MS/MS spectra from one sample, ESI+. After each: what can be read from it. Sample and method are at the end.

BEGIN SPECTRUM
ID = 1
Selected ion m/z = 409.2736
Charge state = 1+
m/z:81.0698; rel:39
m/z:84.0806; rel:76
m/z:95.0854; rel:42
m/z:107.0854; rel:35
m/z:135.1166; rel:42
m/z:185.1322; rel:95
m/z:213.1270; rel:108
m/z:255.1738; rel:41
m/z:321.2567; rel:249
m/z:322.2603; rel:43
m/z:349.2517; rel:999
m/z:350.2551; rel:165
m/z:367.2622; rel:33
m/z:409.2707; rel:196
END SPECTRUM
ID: Composition C27H37O3+; not identified further. tR 375 s.
Peak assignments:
409.2707 precursor
349.2517 C25H33O+
321.2567 C24H33+
255.1738 C18H23O+
213.1270 C15H17O+
185.1322 C14H17+
135.1166 C10H15+
95.0854 C7H11+

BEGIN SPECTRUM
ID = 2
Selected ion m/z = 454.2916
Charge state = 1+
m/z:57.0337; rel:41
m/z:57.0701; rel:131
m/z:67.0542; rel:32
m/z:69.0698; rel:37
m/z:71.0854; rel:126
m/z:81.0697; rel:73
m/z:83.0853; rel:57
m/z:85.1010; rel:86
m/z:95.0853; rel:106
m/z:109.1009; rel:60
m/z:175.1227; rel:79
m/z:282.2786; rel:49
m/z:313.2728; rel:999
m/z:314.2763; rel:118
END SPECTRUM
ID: Fragments are those of a lysophosphatidylethanolamine. Mass fits LPE 16:0, C21H44NO7P, as [M+H]+. tR 376 s.
Peak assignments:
313.2728 C19H37O3+
282.2786 C18H36NO+
109.1009 C8H13+
95.0853 C7H11+
85.1010 C6H13+
83.0853 C6H11+
81.0697 C6H9+
71.0854 C5H11+
57.0701 C4H9+
57.0337 C3H5O+

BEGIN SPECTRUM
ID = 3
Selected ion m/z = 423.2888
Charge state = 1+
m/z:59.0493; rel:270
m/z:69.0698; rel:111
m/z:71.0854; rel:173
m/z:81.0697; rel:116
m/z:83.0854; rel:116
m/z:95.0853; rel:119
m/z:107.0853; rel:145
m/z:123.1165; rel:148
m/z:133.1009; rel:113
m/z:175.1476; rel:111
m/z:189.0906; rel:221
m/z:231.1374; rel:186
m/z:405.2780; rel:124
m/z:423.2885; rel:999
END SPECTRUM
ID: Tentative composition C28H39O3+. tR 374 s.
Peak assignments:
423.2885 precursor
405.2780 C28H37O2+
231.1374 C15H19O2+
189.0906 C12H13O2+
175.1476 C13H19+
133.1009 C10H13+
123.1165 C9H15+
107.0853 C8H11+
95.0853 C7H11+
83.0854 C6H11+
81.0697 C6H9+
71.0854 C5H11+
69.0698 C5H9+
59.0493 C3H7O+

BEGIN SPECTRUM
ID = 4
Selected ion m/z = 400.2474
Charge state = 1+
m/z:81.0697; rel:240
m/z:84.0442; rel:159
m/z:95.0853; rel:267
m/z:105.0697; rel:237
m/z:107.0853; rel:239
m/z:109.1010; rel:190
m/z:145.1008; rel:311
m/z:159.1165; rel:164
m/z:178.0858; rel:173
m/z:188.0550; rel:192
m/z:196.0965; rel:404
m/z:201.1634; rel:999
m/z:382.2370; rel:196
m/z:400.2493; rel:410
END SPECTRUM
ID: Formula C24H33NO4, ion [M+H]+. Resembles Altersetin (CC=CC=CC1C=CC2CC(C)CCC2C1(C)C(O)=C1C(=O)C(C(C)O)N=C1O) but not peak for peak; possibly an isomer. Could also be CC=CC=CC1C=CC2CC(C)CCC2C1(C)C(=O)c1c(O)[nH]c(C(C)O)c1O. Class: Organoheterocyclic compounds / Pyrrolines. tR 374 s.
Peak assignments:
400.2493 precursor
382.2370 C24H32NO3+
201.1634 C15H21+
196.0965 C10H14NO3+
178.0858 C10H12NO2+
159.1165 C12H15+
145.1008 C11H13+
109.1010 C8H13+
107.0853 C8H11+
105.0697 C8H9+
95.0853 C7H11+
84.0442 C4H6NO+
81.0697 C6H9+

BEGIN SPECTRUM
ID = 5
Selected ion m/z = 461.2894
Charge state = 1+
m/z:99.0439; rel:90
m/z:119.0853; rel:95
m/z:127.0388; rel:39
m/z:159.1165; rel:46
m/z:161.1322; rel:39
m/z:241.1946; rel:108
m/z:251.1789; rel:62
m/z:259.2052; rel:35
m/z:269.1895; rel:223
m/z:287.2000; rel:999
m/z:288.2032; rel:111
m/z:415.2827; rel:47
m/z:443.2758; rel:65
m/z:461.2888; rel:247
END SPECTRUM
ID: Tentative composition C27H41O6+. tR 375 s.
Peak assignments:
461.2888 precursor
415.2827 C26H39O4+
287.2000 C19H27O2+
269.1895 C19H25O+
251.1789 C19H23+
241.1946 C18H25+
159.1165 C12H15+
119.0853 C9H11+
99.0439 C5H7O2+

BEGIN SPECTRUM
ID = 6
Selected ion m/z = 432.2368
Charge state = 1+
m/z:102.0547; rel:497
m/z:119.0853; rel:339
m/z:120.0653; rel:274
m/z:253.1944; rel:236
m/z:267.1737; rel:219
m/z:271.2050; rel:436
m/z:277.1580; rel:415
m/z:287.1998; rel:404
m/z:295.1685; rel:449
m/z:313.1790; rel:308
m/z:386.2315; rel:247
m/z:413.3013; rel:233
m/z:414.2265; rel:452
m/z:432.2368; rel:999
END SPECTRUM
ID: Composition C24H34NO6+; not identified further. tR 374 s.
Peak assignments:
432.2368 precursor
414.2265 C24H32NO5+
386.2315 C23H32NO4+
313.1790 C20H25O3+
295.1685 C20H23O2+
287.1998 C19H27O2+
271.2050 C19H27O+
267.1737 C19H23O+
253.1944 C19H25+
120.0653 C4H10NO3+
119.0853 C9H11+
102.0547 C4H8NO2+

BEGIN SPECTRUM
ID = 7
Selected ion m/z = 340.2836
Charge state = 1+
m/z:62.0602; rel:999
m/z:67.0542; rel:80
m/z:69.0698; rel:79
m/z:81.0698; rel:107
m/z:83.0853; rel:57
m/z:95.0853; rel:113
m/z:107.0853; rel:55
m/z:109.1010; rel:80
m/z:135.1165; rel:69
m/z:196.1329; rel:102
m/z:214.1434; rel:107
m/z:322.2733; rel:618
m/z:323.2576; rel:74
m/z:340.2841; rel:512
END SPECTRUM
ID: Composition C20H38NO3+; not identified further. tR 375 s.
Peak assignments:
340.2841 precursor
323.2576 C20H35O3+
322.2733 C20H36NO2+
214.1434 C11H20NO3+
196.1329 C11H18NO2+
135.1165 C10H15+
109.1010 C8H13+
107.0853 C8H11+
95.0853 C7H11+
83.0853 C6H11+
81.0698 C6H9+
69.0698 C5H9+
67.0542 C5H7+
62.0602 C2H8NO+

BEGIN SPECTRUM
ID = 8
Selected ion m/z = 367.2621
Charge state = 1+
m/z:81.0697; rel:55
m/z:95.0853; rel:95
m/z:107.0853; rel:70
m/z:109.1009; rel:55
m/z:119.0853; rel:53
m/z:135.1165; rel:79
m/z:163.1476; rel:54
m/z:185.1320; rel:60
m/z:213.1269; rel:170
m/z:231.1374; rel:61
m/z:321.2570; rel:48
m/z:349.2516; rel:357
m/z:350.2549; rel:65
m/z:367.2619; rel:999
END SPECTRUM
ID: Composition C25H35O2+; not identified further. Class: Prenol lipids. tR 375 s.
Peak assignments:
367.2619 precursor
349.2516 C25H33O+
321.2570 C24H33+
231.1374 C15H19O2+
213.1269 C15H17O+
185.1320 C14H17+
163.1476 C12H19+
135.1165 C10H15+
119.0853 C9H11+
109.1009 C8H13+
107.0853 C8H11+
95.0853 C7H11+
81.0697 C6H9+

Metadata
Organism or sample type: Alternaria
Acquired on: Q Exactive
Run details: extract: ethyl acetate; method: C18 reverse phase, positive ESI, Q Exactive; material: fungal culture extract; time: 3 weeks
Project: Chemical and Genetic Fungal Diversity
